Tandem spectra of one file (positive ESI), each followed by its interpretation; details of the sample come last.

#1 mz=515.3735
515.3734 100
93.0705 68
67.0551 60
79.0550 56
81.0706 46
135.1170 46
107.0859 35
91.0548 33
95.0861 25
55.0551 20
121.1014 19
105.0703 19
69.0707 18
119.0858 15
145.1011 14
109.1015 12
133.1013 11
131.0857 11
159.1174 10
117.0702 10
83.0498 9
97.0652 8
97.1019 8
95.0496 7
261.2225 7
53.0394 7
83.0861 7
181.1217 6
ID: Assigned ions: 93.0705 C7H9+, 81.0706 C6H9+, 79.0550 C6H7+, 67.0551 C5H7+. The ion is C32H51O5+. Estimated probability 0.99. Energy setting: 27.5.

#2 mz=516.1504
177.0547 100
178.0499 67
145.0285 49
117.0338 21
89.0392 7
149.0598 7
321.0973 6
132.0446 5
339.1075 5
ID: Main product ions: 178.0499 C9H8NO3+, 177.0547 C10H9O3+, 145.0285 C9H5O2+, 117.0338 C8H5O+. The ion is C25H26NO11+. Estimated probability 0.99. Energy setting: 27.5.

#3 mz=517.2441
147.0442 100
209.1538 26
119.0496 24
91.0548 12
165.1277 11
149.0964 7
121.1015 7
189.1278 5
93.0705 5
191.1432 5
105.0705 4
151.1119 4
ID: The ion is C28H37O9+. Estimated probability 0.95. Energy setting: 27.5.

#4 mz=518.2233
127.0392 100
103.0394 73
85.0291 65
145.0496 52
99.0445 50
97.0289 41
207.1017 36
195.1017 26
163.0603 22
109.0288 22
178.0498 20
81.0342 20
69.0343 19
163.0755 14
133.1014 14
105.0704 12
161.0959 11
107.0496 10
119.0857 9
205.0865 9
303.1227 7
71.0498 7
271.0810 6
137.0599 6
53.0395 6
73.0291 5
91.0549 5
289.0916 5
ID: Assigned ions: 127.0392 C6H7O3+, 103.0394 C4H7O3+. The ion is C23H36NO12+. Likely class: Saccharolipids. Estimated probability 1.00. Energy setting: 27.5.

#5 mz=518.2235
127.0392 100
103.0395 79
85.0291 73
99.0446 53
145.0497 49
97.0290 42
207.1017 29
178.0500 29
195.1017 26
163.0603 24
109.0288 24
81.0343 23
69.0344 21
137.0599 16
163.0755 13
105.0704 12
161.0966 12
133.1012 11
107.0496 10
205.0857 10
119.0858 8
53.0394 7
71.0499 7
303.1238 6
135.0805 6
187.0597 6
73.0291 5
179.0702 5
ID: The ion is C23H36NO12+. Likely class: Saccharolipids. Estimated probability 1.00. Energy setting: 27.5.

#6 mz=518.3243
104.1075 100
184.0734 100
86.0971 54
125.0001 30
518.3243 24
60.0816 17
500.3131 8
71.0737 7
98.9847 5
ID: [M+H]+ of LPC 18:3, C26H48NO7P (rule-based lipid annotation). Energy setting: 27.5.

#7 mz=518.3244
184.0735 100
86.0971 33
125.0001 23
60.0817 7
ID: Fragment formulas: 184.0735 C5H15NO4P+, 125.0001 C2H6O4P+, 86.0971 C5H12N+, 60.0817 C3H10N+. Lipid: LPC 18:3 (C26H48NO7P, [M+H]+). Energy setting: 27.5.

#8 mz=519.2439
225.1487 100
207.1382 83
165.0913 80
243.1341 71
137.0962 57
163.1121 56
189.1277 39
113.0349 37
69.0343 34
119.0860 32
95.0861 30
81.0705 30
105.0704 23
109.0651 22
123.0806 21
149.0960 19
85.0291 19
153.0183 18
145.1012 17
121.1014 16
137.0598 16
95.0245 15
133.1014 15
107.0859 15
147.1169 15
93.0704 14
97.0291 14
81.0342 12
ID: Likely formula C24H38O12 ([M+H]+, ion C24H39O12+). Estimated probability 0.92. Energy setting: 27.5.

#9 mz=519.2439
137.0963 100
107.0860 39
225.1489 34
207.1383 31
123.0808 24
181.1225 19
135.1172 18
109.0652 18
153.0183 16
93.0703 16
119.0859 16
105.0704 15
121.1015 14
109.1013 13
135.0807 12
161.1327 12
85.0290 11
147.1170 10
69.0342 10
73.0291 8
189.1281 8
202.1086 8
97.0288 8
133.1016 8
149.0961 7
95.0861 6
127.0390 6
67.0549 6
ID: Likely formula C24H38O12 ([M+H]+, ion C24H39O12+). Estimated probability 0.96. Energy setting: 27.5.

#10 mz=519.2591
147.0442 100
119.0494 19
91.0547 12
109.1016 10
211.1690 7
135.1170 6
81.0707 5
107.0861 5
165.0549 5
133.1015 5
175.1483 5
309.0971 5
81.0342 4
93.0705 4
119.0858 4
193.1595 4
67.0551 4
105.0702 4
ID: Likely formula C28H38O9 ([M+H]+, ion C28H39O9+). Estimated probability 0.95. Energy setting: 27.5.

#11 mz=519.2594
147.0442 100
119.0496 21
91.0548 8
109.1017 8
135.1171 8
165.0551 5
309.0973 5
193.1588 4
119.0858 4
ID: Likely formula C28H38O9 ([M+H]+, ion C28H39O9+). Estimated probability 0.96. Energy setting: 27.5.

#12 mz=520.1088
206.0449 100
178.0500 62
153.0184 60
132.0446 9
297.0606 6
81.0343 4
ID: Likely formula C23H21NO13 ([M+H]+, ion C23H22NO13+). Estimated probability 0.99. Energy setting: 27.5.

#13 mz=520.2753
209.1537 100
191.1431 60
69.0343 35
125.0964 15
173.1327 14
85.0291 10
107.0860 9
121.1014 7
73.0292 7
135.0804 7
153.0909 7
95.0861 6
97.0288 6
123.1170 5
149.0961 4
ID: Peaks explained: 209.1537 C13H21O2+, 191.1431 C13H19O+, 173.1327 C13H17+, 125.0964 C8H13O+, 85.0291 C4H5O2+, 69.0343 C4H5O+. Likely formula C24H38O11 ([M+NH4]+, ion C24H42NO11+). Estimated probability 1.00. Energy setting: 27.5.
Candidates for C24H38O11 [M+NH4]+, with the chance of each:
  CC1=C(C=CC(C)OC2OC(COC3OCC(O)C(O)C3O)C(O)C(O)C2O)C(C)(C)CC(=O)C1, p=9%
  CC(=O)C=CC1=C(C)CC(OC2OC(COC3OCC(O)(CO)C3O)C(O)C(O)C2O)CC1(C)C, p=3%
  not listed, p=88%

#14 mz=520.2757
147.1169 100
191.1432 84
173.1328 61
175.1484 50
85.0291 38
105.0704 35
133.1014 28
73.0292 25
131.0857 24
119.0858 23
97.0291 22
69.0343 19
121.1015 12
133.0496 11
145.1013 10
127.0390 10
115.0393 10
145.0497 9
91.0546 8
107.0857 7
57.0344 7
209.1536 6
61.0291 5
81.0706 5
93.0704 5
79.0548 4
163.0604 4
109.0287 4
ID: Likely formula C24H38O11 ([M+NH4]+, ion C24H42NO11+). Estimated probability 0.99. Energy setting: 27.5.
Candidates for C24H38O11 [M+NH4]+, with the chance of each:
  CC(=O)C=CC1=C(C)C(OC2OC(COC3OCC(O)C(O)C3O)C(O)C(O)C2O)CCC1(C)C, p=11%
  CC(=O)C=CC1=C(C)CC(OC2OC(COC3OCC(O)C(O)C3O)C(O)C(O)C2O)CC1(C)C (in silico), p=4%
  CC(=O)C=CC1=C(C)C(OC2OC(COC3OC(CO)C(O)C3O)C(O)C(O)C2O)CCC1(C)C, p=3%
  not listed, p=82%

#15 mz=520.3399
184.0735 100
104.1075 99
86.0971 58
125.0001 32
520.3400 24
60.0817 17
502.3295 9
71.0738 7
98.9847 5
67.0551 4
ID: [M+H]+ of LPC 18:2, C26H50NO7P (rule-based lipid annotation). Double-bond position and branching are not determined. Energy setting: 27.5.

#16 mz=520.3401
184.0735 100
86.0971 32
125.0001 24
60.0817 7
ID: Level 3: LPC 18:2 | C26H50NO7P | [M+H]+. The chain is known only by its carbons and double bonds. Energy setting: 27.5.

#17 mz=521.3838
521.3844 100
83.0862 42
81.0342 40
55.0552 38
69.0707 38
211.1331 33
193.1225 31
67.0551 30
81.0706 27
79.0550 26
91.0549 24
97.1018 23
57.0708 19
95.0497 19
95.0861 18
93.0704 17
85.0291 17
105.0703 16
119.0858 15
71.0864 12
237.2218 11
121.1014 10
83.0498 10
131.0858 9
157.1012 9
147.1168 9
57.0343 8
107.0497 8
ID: The ion is C31H53O6+. Estimated probability 0.93. Energy setting: 27.5.

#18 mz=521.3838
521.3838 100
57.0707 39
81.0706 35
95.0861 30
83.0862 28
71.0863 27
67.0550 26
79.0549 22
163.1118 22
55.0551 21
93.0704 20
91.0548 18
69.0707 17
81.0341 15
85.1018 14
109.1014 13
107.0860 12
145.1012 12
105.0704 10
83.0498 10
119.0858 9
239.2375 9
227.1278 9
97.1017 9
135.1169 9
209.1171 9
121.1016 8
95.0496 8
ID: The ion is C31H53O6+. Estimated probability 0.99. Energy setting: 27.5.

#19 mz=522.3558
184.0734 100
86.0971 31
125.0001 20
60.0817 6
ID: [M+H]+ of LPC 18:1, C26H52NO7P (rule-based lipid annotation). The chain is known only by its carbons and double bonds. Energy setting: 27.5.

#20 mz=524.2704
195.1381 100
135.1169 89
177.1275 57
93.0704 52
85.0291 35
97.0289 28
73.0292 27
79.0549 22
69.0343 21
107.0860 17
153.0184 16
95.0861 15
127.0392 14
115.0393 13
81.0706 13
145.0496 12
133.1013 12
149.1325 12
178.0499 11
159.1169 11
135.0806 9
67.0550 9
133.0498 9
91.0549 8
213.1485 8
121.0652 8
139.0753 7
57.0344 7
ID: Likely formula C23H38O12 ([M+NH4]+, ion C23H42NO12+). Estimated probability 0.95. Energy setting: 27.5.
Candidates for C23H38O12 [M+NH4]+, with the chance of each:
  CCC=CCC1C(CC(=O)O)CCC1OC1OC(COC2OCC(O)(CO)C2O)C(O)C(O)C1O (in silico), p=8%
  CCC=CCC1C(CC(=O)O)CCC1OC1OC(CO)C(O)C(O)C1OC1OCC(O)(CO)C1O (in silico), p=4%
  not listed, p=88%

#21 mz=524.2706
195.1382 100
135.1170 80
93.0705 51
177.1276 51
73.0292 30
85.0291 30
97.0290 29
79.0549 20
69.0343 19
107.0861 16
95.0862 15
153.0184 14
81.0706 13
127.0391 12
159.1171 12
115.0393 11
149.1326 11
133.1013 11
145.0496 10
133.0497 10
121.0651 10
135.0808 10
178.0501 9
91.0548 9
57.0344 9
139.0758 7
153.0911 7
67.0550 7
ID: Likely formula C23H38O12 ([M+NH4]+, ion C23H42NO12+). Estimated probability 0.95. Energy setting: 27.5.
Candidates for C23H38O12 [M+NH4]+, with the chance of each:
  CCC=CCC1C(CC(=O)O)CCC1OC1OC(COC2OCC(O)(CO)C2O)C(O)C(O)C1O (in silico), p=8%
  CCC=CCC1C(CC(=O)O)CCC1OC1OC(CO)C(O)C(O)C1OC1OCC(O)(CO)C1O (in silico), p=4%
  not listed, p=88%

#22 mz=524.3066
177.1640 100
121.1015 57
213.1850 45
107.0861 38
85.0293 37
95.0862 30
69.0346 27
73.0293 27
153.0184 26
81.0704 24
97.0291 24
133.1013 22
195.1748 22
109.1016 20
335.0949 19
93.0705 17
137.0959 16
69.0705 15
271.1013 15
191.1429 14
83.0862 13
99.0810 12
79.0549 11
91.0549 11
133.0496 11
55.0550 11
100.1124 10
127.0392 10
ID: Likely formula C24H42O11 ([M+NH4]+, ion C24H46NO11+). Likely class: Prenol lipids. Estimated probability 0.95. Energy setting: 27.5.

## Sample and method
Source given for the study: Syzygium hancei
Mass spectrometer: Q Exactive
Data set: Reference metabolome of Syzygium hancei, several tissues, redundant spectra removed
